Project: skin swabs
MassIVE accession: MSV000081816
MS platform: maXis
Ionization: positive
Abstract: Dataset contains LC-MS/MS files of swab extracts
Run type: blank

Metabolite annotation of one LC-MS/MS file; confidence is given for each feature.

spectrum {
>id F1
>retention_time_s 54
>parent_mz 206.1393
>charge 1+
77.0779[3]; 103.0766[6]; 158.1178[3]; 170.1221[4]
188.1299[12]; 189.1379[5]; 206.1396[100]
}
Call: Ion formula C9H20NO4+; adduct and structure open. Estimated probability 0.92.
Ranked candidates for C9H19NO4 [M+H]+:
  Dexpanthenol, CC(C)(CO)C(O)C(=O)NCCCO 7%
  2-(hydroxymethyl)-6-propylpiperidine-3,4,5-triol, CCCC1NC(CO)C(O)C(O)C1O 5%
  something else 88%
Assigned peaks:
  103.0766 = C5H11O2+
  158.1178 = C8H16NO2+ (loss of CH4O2)
  188.1299 = C9H18NO3+ (loss of H2O)
  206.1396 = precursor

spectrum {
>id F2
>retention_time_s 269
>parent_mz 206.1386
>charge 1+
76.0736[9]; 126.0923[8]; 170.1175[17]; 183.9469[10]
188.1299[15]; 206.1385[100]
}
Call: C9H20NO4+; most likely C9H19NO4 as [M+H]+. No structure assigned. Estimated probability 0.95.
Ranked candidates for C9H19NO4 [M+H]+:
  Dexpanthenol, CC(C)(CO)C(O)C(=O)NCCCO 26%
  something else 74%
Assigned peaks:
  126.0923 = C7H12NO+ (loss of C2H8O3)
  170.1175 = C9H16NO2+ (loss of 2 H2O)
  188.1299 = C9H18NO3+ (loss of H2O)
  206.1385 = precursor

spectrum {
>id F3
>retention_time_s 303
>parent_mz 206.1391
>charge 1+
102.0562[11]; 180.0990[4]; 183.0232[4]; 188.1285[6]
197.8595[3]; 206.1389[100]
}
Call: C9H20NO4+; most likely C9H19NO4 as [M+H]+. No structure assigned. Estimated probability 0.90.
Ranked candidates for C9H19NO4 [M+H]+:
  Dexpanthenol, CC(C)(CO)C(O)C(=O)NCCCO 28%
  something else 72%
Assigned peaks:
  102.0562 = C4H8NO2+
  188.1285 = C9H18NO3+ (loss of H2O)
  206.1389 = precursor

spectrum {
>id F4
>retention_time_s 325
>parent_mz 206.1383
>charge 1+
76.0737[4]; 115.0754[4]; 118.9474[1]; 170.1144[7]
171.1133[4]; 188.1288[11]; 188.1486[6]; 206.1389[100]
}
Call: C9H20NO4+; most likely C9H19NO4 as [M+H]+. No structure assigned. Estimated probability 0.97.
Ranked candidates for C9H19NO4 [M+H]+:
  Dexpanthenol, CC(C)(CO)C(O)C(=O)NCCCO 47%
  2-(hydroxymethyl)-6-propylpiperidine-3,4,5-triol, CCCC1NC(CO)C(O)C(O)C1O 5%
  6-(1,3-dihydroxypropan-2-ylamino)hexanoic acid, O=C(O)CCCCCNC(CO)CO 5%
  something else 43%
Assigned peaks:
  76.0737 = C3H10NO+
  115.0754 = C6H11O2+ (loss of C3H9NO2)
  188.1288 = C9H18NO3+ (loss of H2O)
  206.1389 = precursor

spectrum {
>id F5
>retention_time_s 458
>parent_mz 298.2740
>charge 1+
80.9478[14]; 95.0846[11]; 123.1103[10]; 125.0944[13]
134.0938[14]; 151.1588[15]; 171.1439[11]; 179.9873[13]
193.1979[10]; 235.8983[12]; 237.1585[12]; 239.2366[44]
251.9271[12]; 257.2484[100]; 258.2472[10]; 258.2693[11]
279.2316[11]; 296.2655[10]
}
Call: Ion formula C18H36NO2+; adduct and structure open. Estimated probability 0.91.
Assigned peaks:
  95.0846 = C7H11+
  125.0944 = C8H13O+
  239.2366 = C16H31O+ (loss of C2H5NO)
  257.2484 = C16H33O2+ (loss of C2H3N)

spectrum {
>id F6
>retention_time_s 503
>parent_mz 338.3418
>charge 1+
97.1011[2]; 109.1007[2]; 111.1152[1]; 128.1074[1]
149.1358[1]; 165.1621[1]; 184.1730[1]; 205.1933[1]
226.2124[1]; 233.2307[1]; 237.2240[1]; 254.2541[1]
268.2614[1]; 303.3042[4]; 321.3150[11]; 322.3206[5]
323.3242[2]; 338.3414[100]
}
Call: Ion formula C22H44NO+; adduct and structure open. Estimated probability 0.98.
Assigned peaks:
  97.1011 = C7H13+
  109.1007 = C8H13+
  111.1152 = C8H15+
  128.1074 = C7H14NO+
  165.1621 = C12H21+
  268.2614 = C17H34NO+ (loss of C5H10)
  303.3042 = C22H39+ (loss of H2O + NH3)
  321.3150 = C22H41O+ (loss of NH3)
  338.3414 = precursor
